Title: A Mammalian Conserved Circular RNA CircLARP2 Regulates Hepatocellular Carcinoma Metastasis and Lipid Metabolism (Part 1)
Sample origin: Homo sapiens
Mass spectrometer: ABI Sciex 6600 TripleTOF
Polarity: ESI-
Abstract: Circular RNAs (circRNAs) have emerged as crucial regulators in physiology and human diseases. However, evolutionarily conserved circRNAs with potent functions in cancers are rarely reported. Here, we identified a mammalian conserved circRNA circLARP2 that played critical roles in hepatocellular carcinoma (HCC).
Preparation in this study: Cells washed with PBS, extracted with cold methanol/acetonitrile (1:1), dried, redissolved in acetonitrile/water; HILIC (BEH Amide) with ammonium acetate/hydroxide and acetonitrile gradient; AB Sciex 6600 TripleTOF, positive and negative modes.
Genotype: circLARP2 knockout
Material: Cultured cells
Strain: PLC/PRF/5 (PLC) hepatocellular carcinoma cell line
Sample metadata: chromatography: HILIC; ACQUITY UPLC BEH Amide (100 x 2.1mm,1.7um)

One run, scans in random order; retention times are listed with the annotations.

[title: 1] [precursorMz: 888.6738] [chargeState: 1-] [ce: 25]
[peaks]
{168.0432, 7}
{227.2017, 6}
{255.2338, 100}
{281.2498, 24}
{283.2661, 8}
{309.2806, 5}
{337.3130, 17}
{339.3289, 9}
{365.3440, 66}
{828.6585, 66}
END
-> The ion is C49H95NO10P-. Class: Glycerophospholipids. Elutes at 13.7 min.
Annotated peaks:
- 168.0432: C4H11NO4P-
- 227.2017: C14H27O2-
- 255.2338: C16H31O2-
- 281.2498: C18H33O2-
- 309.2806: C20H37O2-
- 337.3130: C22H41O2-
- 339.3289: C22H43O2-
- 365.3440: C24H45O2-

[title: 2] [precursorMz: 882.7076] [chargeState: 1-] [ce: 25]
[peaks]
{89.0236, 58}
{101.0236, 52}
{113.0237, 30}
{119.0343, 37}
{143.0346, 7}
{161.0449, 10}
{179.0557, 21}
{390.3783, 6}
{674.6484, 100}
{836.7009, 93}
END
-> The ion is C51H96NO10-. Class: Sphingolipids. Elutes at 14.1 min.
Annotated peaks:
- 143.0346: C6H7O4-
- 179.0557: C6H11O6-
- 674.6484: C44H84NO3-
- 836.7009: C50H94NO8- (loss of CH2O2)

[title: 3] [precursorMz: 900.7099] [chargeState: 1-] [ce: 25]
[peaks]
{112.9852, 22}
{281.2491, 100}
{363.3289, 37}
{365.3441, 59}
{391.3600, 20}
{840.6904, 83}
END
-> Lipid PC O-42:2 (C50H98NO7P, [M+HCOO]-); chains and positions are not fixed. Elutes at 14.5 min.
Annotated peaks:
- 281.2491: C18H33O2-
- 363.3289: C24H43O2-
- 365.3441: C24H45O2-
- 391.3600: C26H47O2-

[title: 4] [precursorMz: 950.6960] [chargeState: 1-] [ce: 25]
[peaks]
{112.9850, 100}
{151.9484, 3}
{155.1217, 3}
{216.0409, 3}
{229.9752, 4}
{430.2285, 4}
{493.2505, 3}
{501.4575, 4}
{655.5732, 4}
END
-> The ion is C52H95F3NO10-. Class: Sphingolipids. This ion alone may not settle the call. Elutes at 14.1 min.
Annotated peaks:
- 112.9850: C2F3O2-

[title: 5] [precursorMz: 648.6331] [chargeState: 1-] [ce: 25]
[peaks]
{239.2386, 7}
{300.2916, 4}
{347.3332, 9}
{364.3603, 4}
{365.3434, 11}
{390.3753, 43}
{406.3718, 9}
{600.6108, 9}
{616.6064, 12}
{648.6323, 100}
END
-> The ion is C42H82NO3-. Class: Sphingolipids. Elutes at 14.5 min.
Annotated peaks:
- 239.2386: C16H31O-
- 300.2916: C18H38NO2-
- 347.3332: C24H43O-
- 364.3603: C24H46NO-
- 365.3434: C24H45O2-
- 390.3753: C26H48NO-
- 600.6108: C41H78NO- (loss of CH4O2)
- 616.6064: C41H78NO2- (loss of CH4O)
- 648.6323: C42H82NO3- (precursor)

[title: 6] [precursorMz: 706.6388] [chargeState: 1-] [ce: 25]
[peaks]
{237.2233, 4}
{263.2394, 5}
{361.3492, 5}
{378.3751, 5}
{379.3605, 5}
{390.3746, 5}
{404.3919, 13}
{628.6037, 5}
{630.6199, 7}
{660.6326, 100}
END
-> The ion is C44H84NO5-. Class: Sphingolipids. Elutes at 14.6 min.
Annotated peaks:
- 263.2394: C18H31O-
- 361.3492: C25H45O-
- 378.3751: C25H48NO-
- 379.3605: C25H47O2-
- 390.3746: C26H48NO-
- 404.3919: C27H50NO-
- 630.6199: C42H80NO2- (loss of C2H4O3)
- 660.6326: C43H82NO3- (loss of CH2O2)

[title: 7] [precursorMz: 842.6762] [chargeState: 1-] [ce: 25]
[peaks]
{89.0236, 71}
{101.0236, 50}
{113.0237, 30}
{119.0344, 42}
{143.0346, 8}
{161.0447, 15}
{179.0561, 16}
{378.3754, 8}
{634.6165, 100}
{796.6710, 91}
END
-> The ion is C48H92NO10-. Elutes at 13.7 min.
Annotated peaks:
- 119.0344: C4H7O4-
- 143.0346: C6H7O4-
- 179.0561: C6H11O6-
- 378.3754: C25H48NO-
- 634.6165: C41H80NO3-
- 796.6710: C47H90NO8- (loss of CH2O2)

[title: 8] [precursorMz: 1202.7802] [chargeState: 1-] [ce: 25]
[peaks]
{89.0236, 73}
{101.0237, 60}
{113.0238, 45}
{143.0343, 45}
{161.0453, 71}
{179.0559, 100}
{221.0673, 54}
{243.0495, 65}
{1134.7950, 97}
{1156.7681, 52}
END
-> The ion is C61H113NNaO20-. This ion alone may not settle the call. Elutes at 13.5 min.
Annotated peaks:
- 161.0453: C6H9O5-
- 179.0559: C6H11O6-
- 221.0673: C8H13O7-
- 243.0495: C8H12NaO7-
- 1134.7950: C60H112NO18- (loss of CHNaO2)

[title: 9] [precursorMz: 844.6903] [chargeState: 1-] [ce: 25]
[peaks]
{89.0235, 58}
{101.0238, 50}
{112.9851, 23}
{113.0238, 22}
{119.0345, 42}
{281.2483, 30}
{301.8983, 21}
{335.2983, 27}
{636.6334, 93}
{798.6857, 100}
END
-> The ion is C48H94NO10-. Elutes at 14.0 min.
Annotated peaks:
- 101.0238: C4H5O3-
- 113.0238: C5H5O3-
- 119.0345: C4H7O4-
- 636.6334: C41H82NO3-
- 798.6857: C47H92NO8- (loss of CH2O2)

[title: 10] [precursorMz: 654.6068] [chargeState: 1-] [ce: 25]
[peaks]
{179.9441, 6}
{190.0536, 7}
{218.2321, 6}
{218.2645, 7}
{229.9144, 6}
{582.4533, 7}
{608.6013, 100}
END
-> The ion is C40H80NO5-. Class: Sphingolipids. Elutes at 14.0 min.
Annotated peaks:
- 608.6013: C39H78NO3- (loss of CH2O2)

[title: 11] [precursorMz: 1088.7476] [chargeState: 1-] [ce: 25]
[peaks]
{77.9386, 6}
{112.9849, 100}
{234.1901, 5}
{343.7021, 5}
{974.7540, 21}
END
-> The ion is C56H105F3NO15-. This ion alone may not settle the call. Elutes at 14.1 min.
Annotated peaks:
- 112.9849: C2F3O2-

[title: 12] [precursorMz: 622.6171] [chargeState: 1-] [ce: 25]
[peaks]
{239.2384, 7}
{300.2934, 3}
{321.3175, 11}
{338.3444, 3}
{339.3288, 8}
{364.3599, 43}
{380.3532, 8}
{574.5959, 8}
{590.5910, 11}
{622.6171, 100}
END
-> The ion is C40H80NO3-. Elutes at 14.5 min.
Annotated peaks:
- 239.2384: C16H31O-
- 321.3175: C22H41O-
- 338.3444: C22H44NO-
- 339.3288: C22H43O2-
- 364.3599: C24H46NO-
- 574.5959: C39H76NO- (loss of CH4O2)
- 590.5910: C39H76NO2- (loss of CH4O)
- 622.6171: C40H80NO3- (precursor)

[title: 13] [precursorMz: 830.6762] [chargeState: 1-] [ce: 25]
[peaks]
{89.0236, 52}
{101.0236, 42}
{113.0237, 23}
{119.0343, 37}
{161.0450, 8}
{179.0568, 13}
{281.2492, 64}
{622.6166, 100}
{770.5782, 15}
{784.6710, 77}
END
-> The ion is C47H92NO10-. Class: Sphingolipids. Elutes at 13.6 min.
Annotated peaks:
- 179.0568: C6H11O6-
- 281.2492: C18H33O2-
- 622.6166: C40H80NO3-
- 784.6710: C46H90NO8- (loss of CH2O2)

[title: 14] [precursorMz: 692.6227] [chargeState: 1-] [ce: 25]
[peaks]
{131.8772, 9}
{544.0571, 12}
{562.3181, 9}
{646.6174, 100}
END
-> The ion is C43H82NO5-. Class: Sphingolipids. Elutes at 13.6 min.
Annotated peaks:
- 646.6174: C42H80NO3- (loss of CH2O2)

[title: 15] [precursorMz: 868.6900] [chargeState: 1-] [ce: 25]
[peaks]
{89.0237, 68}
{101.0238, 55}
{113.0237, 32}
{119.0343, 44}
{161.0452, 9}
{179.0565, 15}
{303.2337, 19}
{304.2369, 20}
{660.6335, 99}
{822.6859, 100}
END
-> The ion is C50H94NO10-. Elutes at 13.6 min.
Annotated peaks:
- 101.0238: C4H5O3-
- 161.0452: C6H9O5-
- 179.0565: C6H11O6-
- 303.2337: C20H31O2-
- 660.6335: C43H82NO3-
- 822.6859: C49H92NO8- (loss of CH2O2)

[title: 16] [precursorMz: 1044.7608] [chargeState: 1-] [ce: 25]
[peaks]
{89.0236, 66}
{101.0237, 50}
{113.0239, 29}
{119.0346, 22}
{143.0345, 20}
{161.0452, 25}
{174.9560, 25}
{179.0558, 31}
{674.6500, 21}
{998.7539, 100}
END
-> The ion is C57H106NO15-. Class: Sphingolipids. Elutes at 13.7 min.
Annotated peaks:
- 113.0239: C5H5O3-
- 119.0346: C4H7O4-
- 143.0345: C6H7O4-
- 161.0452: C6H9O5-
- 179.0558: C6H11O6-
- 998.7539: C56H104NO13- (loss of CH2O2)

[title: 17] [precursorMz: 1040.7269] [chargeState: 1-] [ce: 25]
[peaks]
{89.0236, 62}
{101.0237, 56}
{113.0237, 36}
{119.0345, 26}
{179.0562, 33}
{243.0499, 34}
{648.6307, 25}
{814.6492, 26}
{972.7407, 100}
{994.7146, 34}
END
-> The ion is C55H103NNaO15-. This ion alone may not settle the call. Elutes at 13.7 min.
Annotated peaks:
- 119.0345: C4H7O4-
- 179.0562: C6H11O6-
- 243.0499: C8H12NaO7-
- 972.7407: C54H102NO13- (loss of CHNaO2)

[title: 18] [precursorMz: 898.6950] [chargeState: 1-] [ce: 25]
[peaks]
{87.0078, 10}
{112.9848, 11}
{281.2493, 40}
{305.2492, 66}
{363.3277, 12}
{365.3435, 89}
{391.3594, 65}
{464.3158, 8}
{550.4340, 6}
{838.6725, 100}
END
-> The ion is C51H97NO9P-. Class: Glycerophospholipids. Elutes at 14.2 min.
Annotated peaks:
- 281.2493: C18H33O2-
- 305.2492: C20H33O2-
- 363.3277: C24H43O2-
- 365.3435: C24H45O2-
- 391.3594: C26H47O2-
- 464.3158: C23H47NO6P-
- 838.6725: C49H93NO7P- (loss of C2H4O2)

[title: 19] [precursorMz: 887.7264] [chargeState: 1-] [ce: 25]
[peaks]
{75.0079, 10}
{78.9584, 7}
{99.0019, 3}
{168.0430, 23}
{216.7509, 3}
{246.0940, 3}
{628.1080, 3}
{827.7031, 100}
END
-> Fragments are those of a sphingomyelin. Mass fits SM 44:1;O2, C49H99N2O6P, as [M+HCOO]-. Sum composition; the individual chains are not resolved. Elutes at 14.1 min.
Annotated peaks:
- 78.9584: O3P-
- 168.0430: C4H11NO4P-
- 827.7031: C48H96N2O6P- (loss of C2H4O2)

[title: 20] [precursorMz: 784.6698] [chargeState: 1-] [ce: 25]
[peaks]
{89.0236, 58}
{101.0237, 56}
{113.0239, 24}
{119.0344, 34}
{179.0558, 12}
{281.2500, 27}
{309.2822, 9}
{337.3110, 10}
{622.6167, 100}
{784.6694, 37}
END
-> C46H90NO8-; most likely C46H91NO8 as [M-H]-. No structure assigned. Class: Sphingolipids. Elutes at 13.5 min.
Annotated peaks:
- 113.0239: C5H5O3-
- 119.0344: C4H7O4-
- 179.0558: C6H11O6-
- 281.2500: C18H33O2-
- 622.6167: C40H80NO3-
- 784.6694: C46H90NO8- (precursor)

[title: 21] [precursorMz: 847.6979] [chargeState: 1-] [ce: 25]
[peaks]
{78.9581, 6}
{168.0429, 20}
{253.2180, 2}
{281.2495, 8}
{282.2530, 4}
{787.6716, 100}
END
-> Lipid SM 41:0;O2 (C46H95N2O6P, [M+HCOO]-); chains and positions are not fixed. Elutes at 13.7 min.
Annotated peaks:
- 168.0429: C4H11NO4P-
- 281.2495: C18H33O2-
- 787.6716: C45H92N2O6P- (loss of C2H4O2)

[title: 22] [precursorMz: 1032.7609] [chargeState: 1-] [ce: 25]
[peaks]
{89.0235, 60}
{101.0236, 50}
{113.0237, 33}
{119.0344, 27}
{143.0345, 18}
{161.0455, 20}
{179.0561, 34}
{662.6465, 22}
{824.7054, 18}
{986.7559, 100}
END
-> The ion is C56H106NO15-. Class: Sphingolipids. Elutes at 14.3 min.
Annotated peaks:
- 119.0344: C4H7O4-
- 143.0345: C6H7O4-
- 161.0455: C6H9O5-
- 179.0561: C6H11O6-
- 662.6465: C43H84NO3-
- 986.7559: C55H104NO13- (loss of CH2O2)

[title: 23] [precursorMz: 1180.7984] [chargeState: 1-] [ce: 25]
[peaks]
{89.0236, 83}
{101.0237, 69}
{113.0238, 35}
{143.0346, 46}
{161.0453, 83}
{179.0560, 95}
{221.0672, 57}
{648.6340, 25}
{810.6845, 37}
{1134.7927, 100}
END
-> The ion is C61H114NO20-. Class: Sphingolipids. Elutes at 13.5 min.
Annotated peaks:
- 113.0238: C5H5O3-
- 143.0346: C6H7O4-
- 161.0453: C6H9O5-
- 179.0560: C6H11O6-
- 221.0672: C8H13O7-
- 810.6845: C48H92NO8-
- 1134.7927: C60H112NO18- (loss of CH2O2)

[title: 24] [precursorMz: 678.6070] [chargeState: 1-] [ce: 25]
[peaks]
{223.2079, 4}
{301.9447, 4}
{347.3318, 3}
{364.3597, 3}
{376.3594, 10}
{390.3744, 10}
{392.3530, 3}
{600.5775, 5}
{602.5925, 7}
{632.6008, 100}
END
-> The ion is C42H80NO5-. Class: Sphingolipids. Elutes at 13.6 min.
Annotated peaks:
- 376.3594: C25H46NO-
- 390.3744: C26H48NO-
- 632.6008: C41H78NO3- (loss of CH2O2)

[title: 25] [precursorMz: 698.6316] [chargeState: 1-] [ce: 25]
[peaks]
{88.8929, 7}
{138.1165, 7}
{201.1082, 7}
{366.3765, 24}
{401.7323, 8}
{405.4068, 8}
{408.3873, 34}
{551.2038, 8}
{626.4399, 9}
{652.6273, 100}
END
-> The ion is C42H84NO6-. Class: Sphingolipids. Elutes at 14.2 min.
Annotated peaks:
- 652.6273: C41H82NO4- (loss of CH2O2)

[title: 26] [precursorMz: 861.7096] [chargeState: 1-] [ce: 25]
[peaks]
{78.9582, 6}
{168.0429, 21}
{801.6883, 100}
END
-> Lipid SM 42:0;O2 (C47H97N2O6P, [M+HCOO]-); chains and positions are not fixed. Elutes at 14.3 min.
Annotated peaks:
- 168.0429: C4H11NO4P-
- 801.6883: C46H94N2O6P- (loss of C2H4O2)

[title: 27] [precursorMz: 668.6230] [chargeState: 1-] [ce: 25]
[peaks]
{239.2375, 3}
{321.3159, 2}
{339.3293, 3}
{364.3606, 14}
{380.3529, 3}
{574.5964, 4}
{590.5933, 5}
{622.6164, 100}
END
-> The ion is C41H82NO5-. Class: Sphingolipids. Elutes at 14.5 min.
Annotated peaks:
- 364.3606: C24H46NO-
- 574.5964: C39H76NO- (loss of C2H6O4)
- 622.6164: C40H80NO3- (loss of CH2O2)

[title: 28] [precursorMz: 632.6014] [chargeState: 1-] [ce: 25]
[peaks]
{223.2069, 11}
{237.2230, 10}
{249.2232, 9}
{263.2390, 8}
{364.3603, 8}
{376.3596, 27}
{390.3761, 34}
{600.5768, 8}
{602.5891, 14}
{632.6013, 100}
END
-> The ion is C41H78NO3-. Class: Sphingolipids. Elutes at 13.6 min.
Annotated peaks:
- 223.2069: C15H27O-
- 237.2230: C16H29O-
- 249.2232: C17H29O-
- 263.2390: C18H31O-
- 364.3603: C24H46NO-
- 376.3596: C25H46NO-
- 390.3761: C26H48NO-
- 602.5891: C40H76NO2- (loss of CH2O)
- 632.6013: C41H78NO3- (precursor)

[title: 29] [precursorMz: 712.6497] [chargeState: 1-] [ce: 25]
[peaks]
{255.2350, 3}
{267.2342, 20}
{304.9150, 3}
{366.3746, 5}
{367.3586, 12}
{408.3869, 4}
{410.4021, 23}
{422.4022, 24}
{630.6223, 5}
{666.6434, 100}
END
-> The ion is C43H86NO6-. Class: Sphingolipids. Elutes at 14.6 min.
Annotated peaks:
- 267.2342: C17H31O2-
- 366.3746: C24H48NO-
- 367.3586: C24H47O2-
- 410.4021: C26H52NO2-
- 422.4022: C27H52NO2-
- 630.6223: C42H80NO2- (loss of CH6O4)
- 666.6434: C42H84NO4- (loss of CH2O2)

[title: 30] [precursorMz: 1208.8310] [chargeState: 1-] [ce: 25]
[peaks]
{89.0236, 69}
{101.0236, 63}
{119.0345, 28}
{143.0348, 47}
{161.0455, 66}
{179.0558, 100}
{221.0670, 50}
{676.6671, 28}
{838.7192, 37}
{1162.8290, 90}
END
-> The ion is C63H118NO20-. Class: Sphingolipids. Elutes at 14.4 min.
Annotated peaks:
- 119.0345: C4H7O4-
- 143.0348: C6H7O4-
- 161.0455: C6H9O5-
- 179.0558: C6H11O6-
- 221.0670: C8H13O7-
- 838.7192: C50H96NO8-

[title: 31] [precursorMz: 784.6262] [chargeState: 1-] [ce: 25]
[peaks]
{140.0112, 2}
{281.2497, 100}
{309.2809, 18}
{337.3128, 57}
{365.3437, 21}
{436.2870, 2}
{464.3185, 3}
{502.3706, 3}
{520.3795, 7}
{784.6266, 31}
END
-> The ion is C45H87NO7P-. Class: Glycerophospholipids. Elutes at 14.6 min.
Annotated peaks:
- 281.2497: C18H33O2-
- 309.2809: C20H37O2-
- 337.3128: C22H41O2-
- 365.3437: C24H45O2-
- 520.3795: C27H55NO6P-
- 784.6266: C45H87NO7P- (precursor)

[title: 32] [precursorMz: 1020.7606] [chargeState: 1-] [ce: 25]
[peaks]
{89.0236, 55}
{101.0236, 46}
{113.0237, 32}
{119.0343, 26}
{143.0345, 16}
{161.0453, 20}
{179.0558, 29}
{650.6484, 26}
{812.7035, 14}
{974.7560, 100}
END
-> The ion is C55H106NO15-. Class: Sphingolipids. Elutes at 14.1 min.
Annotated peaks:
- 143.0345: C6H7O4-
- 161.0453: C6H9O5-
- 179.0558: C6H11O6-
- 650.6484: C42H84NO3-
- 974.7560: C54H104NO13- (loss of CH2O2)

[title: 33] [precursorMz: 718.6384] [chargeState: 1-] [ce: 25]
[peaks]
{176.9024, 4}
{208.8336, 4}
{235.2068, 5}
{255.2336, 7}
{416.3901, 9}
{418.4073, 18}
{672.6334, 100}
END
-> The ion is C45H84NO5-. Elutes at 14.2 min.
Annotated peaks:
- 235.2068: C16H27O-
- 255.2336: C16H31O2-
- 416.3901: C28H50NO-
- 418.4073: C28H52NO-
- 672.6334: C44H82NO3- (loss of CH2O2)

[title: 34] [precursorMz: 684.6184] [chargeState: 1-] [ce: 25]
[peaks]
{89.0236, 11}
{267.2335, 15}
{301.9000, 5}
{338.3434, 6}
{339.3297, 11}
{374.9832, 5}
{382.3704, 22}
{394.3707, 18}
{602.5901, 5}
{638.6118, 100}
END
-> The ion is C41H82NO6-. Class: Sphingolipids. Elutes at 13.5 min.
Annotated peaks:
- 267.2335: C17H31O2-
- 338.3434: C22H44NO-
- 382.3704: C24H48NO2-
- 394.3707: C25H48NO2-
- 602.5901: C40H76NO2- (loss of CH6O4)
- 638.6118: C40H80NO4- (loss of CH2O2)
